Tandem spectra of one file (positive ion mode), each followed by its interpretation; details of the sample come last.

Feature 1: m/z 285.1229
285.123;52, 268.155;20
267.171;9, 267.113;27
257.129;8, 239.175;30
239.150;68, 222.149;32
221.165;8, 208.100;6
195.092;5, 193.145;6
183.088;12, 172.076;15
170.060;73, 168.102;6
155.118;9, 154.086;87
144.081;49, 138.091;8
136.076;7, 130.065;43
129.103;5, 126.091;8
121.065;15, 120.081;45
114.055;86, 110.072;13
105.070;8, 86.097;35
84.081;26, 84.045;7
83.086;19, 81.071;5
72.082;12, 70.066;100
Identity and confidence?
Ion C16H17N2O3+, likely [M+H]+ of C16H16N2O3; structure open. RT 483 s.
Annotated peaks: m/z 70.066 C4H8N+; m/z 72.082 C4H10N+; m/z 81.071 C6H9+; m/z 83.086 C6H11+; m/z 84.045 C4H6NO+; m/z 84.081 C5H10N+; m/z 105.070 C8H9+ (loss of C8H8N2O3); m/z 114.055 C5H8NO2+ (loss of C11H9NO); m/z 120.081 C8H10N+ (loss of C8H7NO3); m/z 121.065 C8H9O+ (loss of C8H8N2O2); m/z 126.091 C7H12NO+ (loss of C9H5NO2); m/z 130.065 C9H8N+ (loss of C7H9NO3); m/z 136.076 C8H10NO+ (loss of C8H7NO2); m/z 138.091 C8H12NO+ (loss of C8H5NO2); m/z 144.081 C10H10N+ (loss of C6H7NO3); m/z 154.086 C8H12NO2+ (loss of C8H5NO); m/z 170.060 C11H8NO+ (loss of C5H9NO2); m/z 172.076 C11H10NO+ (loss of C5H7NO2); m/z 195.092 C13H11N2+ (loss of C3H6O3); m/z 257.129 C15H17N2O2+ (loss of CO); m/z 267.113 C16H15N2O2+ (loss of H2O); m/z 285.123 precursor

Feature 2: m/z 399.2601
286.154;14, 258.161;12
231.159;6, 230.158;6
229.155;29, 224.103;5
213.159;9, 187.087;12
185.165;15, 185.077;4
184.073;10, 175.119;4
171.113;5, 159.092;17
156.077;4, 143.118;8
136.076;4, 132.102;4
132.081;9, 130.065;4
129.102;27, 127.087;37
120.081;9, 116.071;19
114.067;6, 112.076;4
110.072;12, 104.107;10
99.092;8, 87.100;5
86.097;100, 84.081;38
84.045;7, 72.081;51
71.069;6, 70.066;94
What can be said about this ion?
Ion C19H35N4O5+, likely [M+H]+ of C19H34N4O5; structure open. Likely class: Polypeptides. RT 485 s.
Annotated peaks: m/z 70.066 C4H8N+; m/z 72.081 C4H10N+; m/z 84.045 C4H6NO+; m/z 84.081 C5H10N+; m/z 86.097 C5H12N+; m/z 99.092 C5H11N2+; m/z 104.107 C5H14NO+; m/z 110.072 C5H8N3+; m/z 112.076 C6H10NO+; m/z 114.067 C4H8N3O+; m/z 116.071 C5H10NO2+; m/z 120.081 C8H10N+; m/z 127.087 C6H11N2O+; m/z 129.102 C6H13N2O+; m/z 130.065 C9H8N+; m/z 132.081 C9H10N+; m/z 132.102 C6H14NO2+; m/z 136.076 C8H10NO+; m/z 143.118 C7H15N2O+; m/z 156.077 C6H10N3O2+; m/z 159.092 C10H11N2+; m/z 171.113 C8H15N2O2+; m/z 175.119 C6H15N4O2+; m/z 184.073 C9H12O4+•; m/z 185.165 C10H21N2O+; m/z 187.087 C11H11N2O+; m/z 213.159 C11H21N2O2+ (loss of C8H14N2O3); m/z 224.103 C10H14N3O3+ (loss of C9H21NO2); m/z 229.155 C11H21N2O3+ (loss of C8H14N2O2); m/z 286.154 C16H20N3O2+ (loss of C3H15NO3)
Ranked candidates for C19H34N4O5 [M+H]+: CCC(C)C(NC(=O)CN)C(=O)NC(C(=O)N1CCCC1C(=O)O)C(C)CC (in silico): 7%; CCC(C)C(NC(=O)CN)C(=O)NC(CC(C)C)C(=O)N1CCCC1C(=O)O (in silico): 6%; not listed: 87%

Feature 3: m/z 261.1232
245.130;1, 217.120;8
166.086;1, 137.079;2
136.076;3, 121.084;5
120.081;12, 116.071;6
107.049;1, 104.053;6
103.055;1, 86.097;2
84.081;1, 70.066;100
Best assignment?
Ion formula C14H17N2O3+; adduct and structure open. RT 487 s.
Annotated peaks: m/z 70.066 C4H8N+ (loss of C10H9NO3); m/z 116.071 C5H10NO2+ (loss of C9H7NO); m/z 120.081 C8H10N+ (loss of C6H7NO3)

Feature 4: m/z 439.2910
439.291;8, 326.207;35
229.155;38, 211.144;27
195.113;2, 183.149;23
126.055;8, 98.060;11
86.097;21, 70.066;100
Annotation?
Ion C22H39N4O5+, likely [M+H]+ of C22H38N4O5; structure open. Likely class: Polypeptides. RT 487 s.
Annotated peaks: m/z 70.066 C4H8N+; m/z 86.097 C5H12N+; m/z 98.060 C5H8NO+; m/z 126.055 C6H8NO2+; m/z 183.149 C10H19N2O+; m/z 211.144 C11H19N2O2+; m/z 229.155 C11H21N2O3+; m/z 326.207 C16H28N3O4+ (loss of C6H11NO); m/z 439.291 precursor
Ranked candidates for C22H38N4O5 [M+H]+: CC(C)CC(N)C(=O)N1CCCC1C(=O)N1CCCC1C(=O)NC(CC(C)C)C(=O)O: 4%; CCC(C)C(NC(=O)C1CCCN1C(=O)C1CCCN1C(=O)C(N)CC(C)C)C(=O)O (in silico): 4%; CCC(C)C(N)C(=O)N1CCCC1C(=O)N1CCCC1C(=O)NC(C(=O)O)C(C)CC (in silico): 3%; CCC(C)C(N)C(=O)N1CCCC1C(=O)N1CCCC1C(=O)NC(CC(C)C)C(=O)O (in silico): 3%; not listed: 86%

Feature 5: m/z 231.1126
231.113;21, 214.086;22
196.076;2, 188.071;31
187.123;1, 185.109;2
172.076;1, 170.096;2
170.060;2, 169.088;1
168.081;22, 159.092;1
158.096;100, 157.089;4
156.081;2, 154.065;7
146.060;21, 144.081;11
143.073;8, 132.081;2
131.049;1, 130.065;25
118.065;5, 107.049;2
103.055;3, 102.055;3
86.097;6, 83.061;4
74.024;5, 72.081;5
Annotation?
Level 2: Tetrahydroharman-3-carboxylic acid | C13H14N2O2 | [M+H]+ | OC(=O)C1Cc2c([nH]c3ccccc23)C(C)N1 Regioisomers cannot be ruled out by MS2. Class: Alkaloids and derivatives / Harmala alkaloids. RT 488 s.
Annotated peaks: m/z 74.024 C2H4NO2+ (loss of C11H11N); m/z 102.055 C4H8NO2+ (loss of C9H7N); m/z 118.065 C8H8N+ (loss of C5H7NO2); m/z 130.065 C9H8N+ indolylmethyl (quinolinium); m/z 132.081 C9H10N+ (loss of C4H5NO2); m/z 144.081 C10H10N+ (loss of C3H5NO2); m/z 146.060 C9H8NO+ (loss of C4H7NO); m/z 154.065 C11H8N+ (loss of C2H7NO2); m/z 156.081 C11H10N+ (loss of C2H5NO2); m/z 158.096 C11H12N+ (loss of C2H3NO2); m/z 168.081 C12H10N+ (loss of CH5NO2); m/z 170.060 C11H8NO+ (loss of C2H7NO); m/z 170.096 C12H12N+ (loss of CH3NO2); m/z 172.076 C11H10NO+ (loss of C2H5NO); m/z 187.123 C12H15N2+ (loss of CO2); m/z 188.071 C11H10NO2+ (loss of C2H5N); m/z 196.076 C13H10NO+ (loss of H2O + NH3); m/z 214.086 C13H12NO2+ (loss of NH3); m/z 231.113 precursor

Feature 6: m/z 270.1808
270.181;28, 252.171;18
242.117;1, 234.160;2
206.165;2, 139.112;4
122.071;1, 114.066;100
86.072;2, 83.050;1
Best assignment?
Ion C13H24N3O3+, likely [M+H]+ of C13H23N3O3; structure open. RT 488 s.
Annotated peaks: m/z 114.066 C4H8N3O+ (loss of C9H16O2); m/z 139.112 C9H15O+ (loss of C4H9N3O2); m/z 252.171 C13H22N3O2+ (loss of H2O); m/z 270.181 precursor

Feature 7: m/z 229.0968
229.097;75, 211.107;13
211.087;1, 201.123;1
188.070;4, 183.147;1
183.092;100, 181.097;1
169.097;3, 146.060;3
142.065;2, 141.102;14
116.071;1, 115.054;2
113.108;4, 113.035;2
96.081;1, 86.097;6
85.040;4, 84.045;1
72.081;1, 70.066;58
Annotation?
Ion formula C13H13N2O2+; adduct and structure open. RT 488 s.
Annotated peaks: m/z 70.066 C4H8N+ (loss of C9H5NO2); m/z 183.092 C12H11N2+ (loss of CH2O2); m/z 229.097 precursor

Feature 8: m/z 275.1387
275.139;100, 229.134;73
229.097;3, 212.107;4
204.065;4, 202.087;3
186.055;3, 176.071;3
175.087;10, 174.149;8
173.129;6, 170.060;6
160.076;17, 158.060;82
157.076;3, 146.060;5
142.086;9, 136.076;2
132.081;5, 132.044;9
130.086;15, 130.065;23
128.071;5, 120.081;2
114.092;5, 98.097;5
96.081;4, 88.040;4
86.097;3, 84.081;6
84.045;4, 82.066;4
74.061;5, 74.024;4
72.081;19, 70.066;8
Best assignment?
Ion C15H19N2O3+, likely [M+H]+ of C15H18N2O3; structure open. Likely class: Carboxylic acids and derivatives. RT 500 s.
Annotated peaks: m/z 70.066 C4H8N+; m/z 72.081 C4H10N+; m/z 74.024 C2H4NO2+; m/z 74.061 C3H8NO+; m/z 82.066 C5H8N+ (loss of C10H11NO3); m/z 84.045 C4H6NO+ (loss of C11H13NO2); m/z 84.081 C5H10N+ (loss of C10H9NO3); m/z 86.097 C5H12N+ (loss of C10H7NO3); m/z 88.040 C3H6NO2+ (loss of C12H13NO); m/z 96.081 C6H10N+ (loss of C9H9NO3); m/z 98.097 C6H12N+ (loss of C9H7NO3); m/z 114.092 C6H12NO+ (loss of C9H7NO2); m/z 128.071 C6H10NO2+ (loss of C9H9NO); m/z 130.065 C9H8N+ (loss of C6H11NO3); m/z 130.086 C6H12NO2+ (loss of C9H7NO); m/z 132.044 C8H6NO+ (loss of C7H13NO2); m/z 132.081 C9H10N+ (loss of C6H9NO3); m/z 142.086 C7H12NO2+ (loss of C8H7NO); m/z 146.060 C9H8NO+ (loss of C6H11NO2); m/z 158.060 C10H8NO+ (loss of C5H11NO2); m/z 160.076 C10H10NO+ (loss of C5H9NO2); m/z 170.060 C11H8NO+ (loss of C4H11NO2); m/z 175.087 C10H11N2O+ (loss of C5H8O2); m/z 204.065 C11H10NO3+ (loss of C4H9N); m/z 212.107 C14H14NO+ (loss of CH5NO2); m/z 229.134 C14H17N2O+ (loss of CH2O2); m/z 275.139 precursor
Ranked candidates for C15H18N2O3 [M+H]+: CC(C)C1NC(C(=O)O)CC12C(=O)Nc1ccccc12 (in silico): 16%; not listed: 84%

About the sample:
Instrument: Q Exactive
Study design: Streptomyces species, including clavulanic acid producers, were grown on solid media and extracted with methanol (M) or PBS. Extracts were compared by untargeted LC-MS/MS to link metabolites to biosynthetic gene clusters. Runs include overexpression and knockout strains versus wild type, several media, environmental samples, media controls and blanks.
Extract: methanol
Medium: SY
Run type: medium control
Title: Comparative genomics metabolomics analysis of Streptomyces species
Tags: Clavulanic acid, Streptomyces, Microbial metabolomics
